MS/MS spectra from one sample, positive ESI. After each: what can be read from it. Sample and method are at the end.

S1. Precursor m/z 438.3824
[85.1013,1960] <C6H13+>; [87.0449,226]; [89.0598,10000]; [90.0640,441]; [97.1022,270]; [133.0860,7349]; [134.0892,547]; [151.0968,690] <C6H15O4+>; [177.1124,1674]; [178.1185,210]; [195.1227,584] <C8H19O5+>; [239.1264,272]; [239.1490,5688] <C10H23O6+>; [240.1524,745]; [393.3210,1213] <C21H45O6+ (loss of C2H7N)>; [394.3252,356]; [421.3537,1188] <C23H49O6+ (loss of NH3)>; [422.3570,362]
Call: Ion C23H52NO6+, likely [M+NH4]+ of C23H48O6; structure open. Class: Organooxygen compounds. Retention time: 5.5 min.
Possible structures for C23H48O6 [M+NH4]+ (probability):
  2-[2-[2-[2-(2-tridecoxyethoxy)ethoxy]ethoxy]ethoxy]ethanol, CCCCCCCCCCCCCOCCOCCOCCOCCOCCO, p=30%
  none of these, p=70%

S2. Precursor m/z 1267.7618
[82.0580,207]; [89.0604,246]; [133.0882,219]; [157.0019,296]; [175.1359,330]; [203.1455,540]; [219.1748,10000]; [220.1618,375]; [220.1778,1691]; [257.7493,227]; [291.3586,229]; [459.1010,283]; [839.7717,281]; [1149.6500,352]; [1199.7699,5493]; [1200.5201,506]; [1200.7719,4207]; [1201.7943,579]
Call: Unassigned. Retention time: 6.8 min.

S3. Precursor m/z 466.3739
[83.0865,314]; [85.1014,2268] <C6H13+>; [89.0599,9463]; [90.0639,344]; [129.9890,378]; [133.0860,7598]; [151.0989,788]; [177.1132,1328]; [195.1250,367]; [239.1126,267]; [239.1491,10000] <C10H23O6+>; [240.1562,1044]; [241.1575,284]; [267.1467,346]; [421.3022,420]; [421.3612,1964]; [422.3641,1009]; [447.3542,289]
Call: Ion C24H52NO7+, likely [M+NH4]+ of C24H48O7; structure open. Class: Carboxylic acids and derivatives. Retention time: 5.7 min.

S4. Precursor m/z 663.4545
[251.0468,205]; [327.0779,3464] <C18H16O4P+>; [328.0815,649]; [383.1411,5366] <C22H24O4P+>; [384.1445,1420]; [439.2035,6978] <C26H32O4P+>; [440.2068,2290]; [441.2104,239]; [495.2661,10000] <C30H40O4P+>; [496.2695,3774]; [497.2728,470]; [551.3287,4570] <C34H48O4P+>; [552.3324,1987]; [553.3338,238]; [607.3918,2507] <C38H56O4P+ (loss of C4H8)>; [608.3949,1213]; [609.3957,245]; [663.4566,568] <C42H64O4P+ (precursor)>
Call: [M+H]+ of Tris(2,4-di-tert-butylphenyl)phosphate (C42H63O4P); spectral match. CC(C)(C)c1ccc(OP(=O)(Oc2ccc(C(C)(C)C)cc2C(C)(C)C)Oc2ccc(C(C)(C)C)cc2C(C)(C)C)c(C(C)(C)C)c1. Compound class: Organic phosphoric acids and derivatives. Retention time: 5.8 min.

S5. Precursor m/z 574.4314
[81.0708,790] <C6H9+>; [95.0856,1194] <C7H11+>; [123.0803,970] <C8H11O+>; [141.0546,1070] <C7H9O3+>; [151.0754,2959] <C9H11O2+>; [167.0725,816]; [169.0496,3772] <C8H9O4+>; [169.0866,1578] <C9H13O3+>; [179.0731,766]; [195.0652,3403] <C10H11O4+>; [197.0810,2659] <C10H13O4+>; [223.0605,2142] <C11H11O5+>; [241.0707,10000] <C11H13O6+>; [242.0746,1335]; [259.0816,912] <C11H15O7+>; [297.1329,1577] <C15H21O6+>; [315.1433,822] <C15H23O7+>; [447.3531,696]
Call: Ion C31H60NO8+, likely [M+NH4]+ of C31H56O8; structure open. Retention time: 5.9 min.

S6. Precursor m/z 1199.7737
[203.1431,822] <C14H19O+>; [219.1745,10000] <C15H23O+ from *Cc1cc(C(C)(C)C)c(O)c(C(C)(C)C)c1>; [220.1778,1643]; [921.5843,390]; [922.5894,266]; [1199.7736,3877] <C73H108NaO12+ (precursor)>
Call: [M+Na]+ of C73H108O12: Antioxidant 1010, CC(C)(C)c1cc(CCC(=O)OCC(COC(=O)CCc2cc(C(C)(C)C)c(O)c(C(C)(C)C)c2)(COC(=O)CCc2cc(C(C)(C)C)c(O)c(C(C)(C)C)c2)COC(=O)CCc2cc(C(C)(C)C)c(O)c(C(C)(C)C)c2)cc(C(C)(C)C)c1O. Retention time: 6.8 min.
Possible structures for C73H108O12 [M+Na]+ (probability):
  Antioxidant 1010, CC(C)(C)c1cc(CCC(=O)OCC(COC(=O)CCc2cc(C(C)(C)C)c(O)c(C(C)(C)C)c2)(COC(=O)CCc2cc(C(C)(C)C)c(O)c(C(C)(C)C)c2)COC(=O)CCc2cc(C(C)(C)C)c(O)c(C(C)(C)C)c2)cc(C(C)(C)C)c1O, p=96%
  none of these, p=4%

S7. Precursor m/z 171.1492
[83.0856,1219] <C6H11+ (loss of C3H8N2O)>; [89.0711,7837] <C3H9N2O+ (loss of C6H10)>; [90.0751,316]; [100.1131,573] <C6H14N+ (loss of C3H5NO)>; [130.0612,541]; [171.1493,10000] <C9H19N2O+ (precursor)>
Call: Ion C9H19N2O+, likely [M+H]+ of C9H18N2O; structure open. Retention time: 6.4 min.
Possible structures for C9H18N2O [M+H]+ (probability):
  2-amino-N-cyclohexylpropanamide, CC(N)C(=O)NC1CCCCC1, p=8%
  2-(methylamino)-N-(1-methylcyclopentyl)acetamide, CNCC(=O)NC1(C)CCCC1, p=4%
  1-Cyclohexyl-3-ethylurea, CCNC(=O)NC1CCCCC1, p=4%
  none of these, p=84%

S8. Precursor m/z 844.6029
[81.0701,3784] <C6H9+>; [83.0858,1566] <C6H11+>; [85.1013,1411] <C6H13+>; [89.0606,673]; [93.0710,919] <C7H9+>; [95.0856,3472] <C7H11+>; [97.1023,1087] <C7H13+>; [109.1013,1976] <C8H13+>; [111.1180,669]; [121.1027,759]; [123.1184,1061]; [124.0821,710]; [184.0759,652]; [447.3559,908]; [659.5976,10000] <C43H79O4+>; [660.6014,6050]; [661.6141,740] <C43H81O4+>; [679.4305,704]
Call: PS 40:2, C46H86NO10P, [M+H]+; phosphatidylserine by its class-specific fragments. Only the total of carbons and double bonds is known. Retention time: 5.6 min.

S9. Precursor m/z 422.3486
[81.0706,260]; [85.1015,2228] <C6H13+>; [87.0448,260]; [89.0599,9087]; [90.0641,258]; [107.0712,775] <C4H11O3+>; [109.1022,243]; [121.1025,276]; [133.0861,4661]; [151.0981,422]; [177.1147,963]; [195.1229,10000] <C8H19O5+>; [196.1293,942]; [205.1087,528]; [223.1185,1508] <C9H19O6+>; [254.1409,429]; [377.3274,1860] <C21H45O5+ (loss of CH3NO)>; [378.3343,413]
Call: Ion C22H48NO6+, likely [M+NH4]+ of C22H44O6; structure open. Class: Carboxylic acids and derivatives. Retention time: 5.7 min.
Possible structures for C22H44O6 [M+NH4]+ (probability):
  CCCCCCCCCCCCCOCCOCCOCCOCCOC=O (in silico), p=12%
  none of these, p=88%

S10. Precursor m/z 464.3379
[85.1021,769] <C6H13+>; [89.0599,3071]; [133.0861,2399]; [149.0963,2408] <C10H13O+>; [163.1143,1030]; [190.1228,2241] <C12H16NO+>; [191.1068,4600] <C12H15O2+>; [192.1123,695]; [232.1335,3396] <C14H18NO2+>; [239.1492,1205]; [250.1437,10000] <C14H20NO3+>; [251.1474,1748]; [278.1387,2284] <C15H20NO4+>; [306.2061,1946] <C18H28NO3+>; [352.2189,1082]; [447.3551,581]; [449.3910,626]; [464.3370,6533] <C27H46NO5+ (precursor)>
Call: The ion is C27H46NO5+. Retention time: 5.8 min.

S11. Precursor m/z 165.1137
[83.0605,3757] <C4H7N2+ (loss of C4H6N2)>; [84.0445,202]; [84.0638,216]; [107.0604,494] <C6H7N2+ (loss of C2H6N2)>; [122.0713,869] <C6H8N3+ (loss of C2H5N)>; [123.0918,433] <C7H11N2+ (loss of CH2N2)>; [124.0870,10000] <C6H10N3+ (loss of C2H3N)>; [125.0712,815]; [125.0822,4631] <C5H9N4+ (loss of C3H4)>; [147.0916,355]; [148.0869,2664] <C8H10N3+ (loss of NH3)>; [149.0823,571] <C7H9N4+ (loss of CH4)>; [165.1136,5835] <C8H13N4+ (precursor)>
Call: The ion is C8H13N4+. Retention time: 6.4 min.

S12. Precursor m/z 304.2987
[89.9691,94]; [91.0543,4629] <C7H7+>; [92.0585,511]; [95.9032,96]; [113.0606,224]; [212.2374,2715] <C14H30N+ (loss of C7H8)>; [213.2435,468]; [281.1477,104]; [304.2993,10000] <C21H38N+ (precursor)>
Call: [M]+ of C21H38N: Benzododecinium, CCCCCCCCCCCC[N+](C)(C)Cc1ccccc1, or an isomer much like it. Class: Benzene and substituted derivatives. Retention time: 6.8 min.
Possible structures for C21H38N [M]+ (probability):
  Benzododecinium, CCCCCCCCCCCC[N+](C)(C)Cc1ccccc1, p=94%
  none of these, p=6%

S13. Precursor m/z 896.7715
[79.0544,1747] <C6H7+>; [81.0701,6650] <C6H9+>; [83.0858,1148] <C6H11+>; [93.0700,2251] <C7H9+>; [95.0856,5957] <C7H11+>; [107.0856,1570] <C8H11+>; [109.1013,2759] <C8H13+>; [117.0912,1011] <C6H13O2+>; [121.1012,1787] <C9H13+>; [123.1169,1510] <C9H15+>; [135.1168,1198] <C10H15+>; [263.2369,1144] <C18H31O+>; [388.1752,1080]; [406.1859,2712]; [447.3479,1074] <C28H47O4+>; [599.5037,10000] <C39H67O4+>; [600.5072,4590]; [601.5145,1606]
Call: Lipid: TG 54:6 (C57H98O6, [M+NH4]+). Retention time: 6.4 min.

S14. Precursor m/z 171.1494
[83.0857,1268] <C6H11+ (loss of C3H8N2O)>; [85.0770,162]; [89.0710,7510] <C3H9N2O+ (loss of C6H10)>; [90.0749,249]; [100.1121,4043] <C6H14N+ (loss of C3H5NO)>; [101.1166,191]; [128.1444,160]; [129.9877,2037]; [130.0621,276]; [171.1492,10000] <C9H19N2O+ (precursor)>
Call: Ion C9H19N2O+, likely [M+H]+ of C9H18N2O; structure open. Retention time: 6.7 min.
Possible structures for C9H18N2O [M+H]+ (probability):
  1-Cyclohexyl-3-ethylurea, CCNC(=O)NC1CCCCC1, p=23%
  2-amino-N-cyclohexylpropanamide, CC(N)C(=O)NC1CCCCC1, p=7%
  none of these, p=70%

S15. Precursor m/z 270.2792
[88.0765,66] <C4H10NO+>; [102.0924,162] <C5H12NO+>; [116.1082,157]; [144.1748,312] <C9H22N+>; [158.1542,1311] <C9H20NO+>; [159.1596,76]; [228.2363,54]; [270.2791,10000] <C17H36NO+ (precursor)>
Call: Ion C17H36NO+, likely [M+H]+ of C17H35NO; structure open. Class: Fatty Acyls. Retention time: 5.7 min.
Possible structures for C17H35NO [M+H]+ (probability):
  N-octylnonanamide, CCCCCCCCNC(=O)CCCCCCCC, p=14%
  N-nonyloctanamide, CCCCCCCCCNC(=O)CCCCCCC, p=3%
  none of these, p=83%

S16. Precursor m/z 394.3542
[85.1014,2220] <C6H13+>; [89.0599,10000]; [90.0630,482]; [97.1014,238]; [107.0704,800] <C4H11O3+>; [133.0861,4919]; [134.0895,331]; [151.0968,759] <C6H15O4+>; [177.1124,1227]; [195.1230,8271] <C8H19O5+>; [196.1264,947]; [205.1078,225]; [223.1176,453]; [349.2952,1285] <C19H41O5+ (loss of C2H7N)>; [350.3012,356]; [377.3271,1736] <C21H45O5+ (loss of NH3)>; [378.3317,585]
Call: Ion C21H48NO5+, likely [M+NH4]+ of C21H44O5; structure open. Class: Organooxygen compounds. Retention time: 5.6 min.
Possible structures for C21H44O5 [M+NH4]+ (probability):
  2-[2-[2-(2-tridecoxyethoxy)ethoxy]ethoxy]ethanol, CCCCCCCCCCCCCOCCOCCOCCOCCO, p=13%
  2-[2-[2-(2-tridecan-7-yloxyethoxy)ethoxy]ethoxy]ethanol, CCCCCCC(CCCCCC)OCCOCCOCCOCCO, p=6%
  CCCCCCCCCCCC(C)OCCOCCOCCOCCO (in silico), p=4%
  none of these, p=77%

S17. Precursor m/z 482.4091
[85.1013,1685] <C6H13+>; [89.0598,10000]; [90.0630,522]; [133.0861,6484]; [134.0908,458]; [177.1124,2181]; [195.1257,498]; [223.0640,503]; [225.0648,378]; [236.1287,690]; [239.1526,446]; [283.1750,3857] <C12H27O7+>; [284.1786,553]; [301.0587,555]; [310.2060,365]; [437.3549,389]; [447.3558,467]; [465.3788,1041] <C25H53O7+ (loss of NH3)>
Call: Ion C25H56NO7+, likely [M+NH4]+ of C25H52O7; structure open. Class: Organooxygen compounds. Retention time: 5.5 min.
Possible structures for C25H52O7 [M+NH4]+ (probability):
  CCCCCCCCCCCCCOCCOCCOCCOCCOCCOCCO, p=30%
  CC(C)CCCCCCCCCCOCCOCCOCCOCCOCCOCCO, p=12%
  none of these, p=58%

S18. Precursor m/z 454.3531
[89.0607,701]; [95.0860,305]; [121.1024,210]; [125.1341,687]; [133.0878,684]; [135.1170,2035] <C10H15+>; [149.1340,487]; [163.1503,527]; [177.1640,2932] <C13H21+>; [178.1691,282]; [189.1639,1003] <C14H21+>; [203.1827,532]; [259.2421,10000] <C19H31+>; [260.2453,2225]; [331.2695,954]; [415.2894,204]
Call: Ion C26H48NO5+, likely [M+NH4]+ of C26H44O5; structure open. Class: Prenol lipids. Retention time: 5.7 min.
Possible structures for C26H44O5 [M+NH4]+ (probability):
  CC(C)C1=CC2CCC3C(C)(C(=O)OCCOCCOCCO)CCCC3(C)C2CC1 (in silico), p=12%
  none of these, p=88%

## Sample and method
Sample origin: Zea mays
MS platform: Q-Exactive
Preparation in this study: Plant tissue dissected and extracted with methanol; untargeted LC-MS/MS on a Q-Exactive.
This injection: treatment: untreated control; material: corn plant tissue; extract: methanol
Dataset: Corn-Bacillus Interaction V
Repository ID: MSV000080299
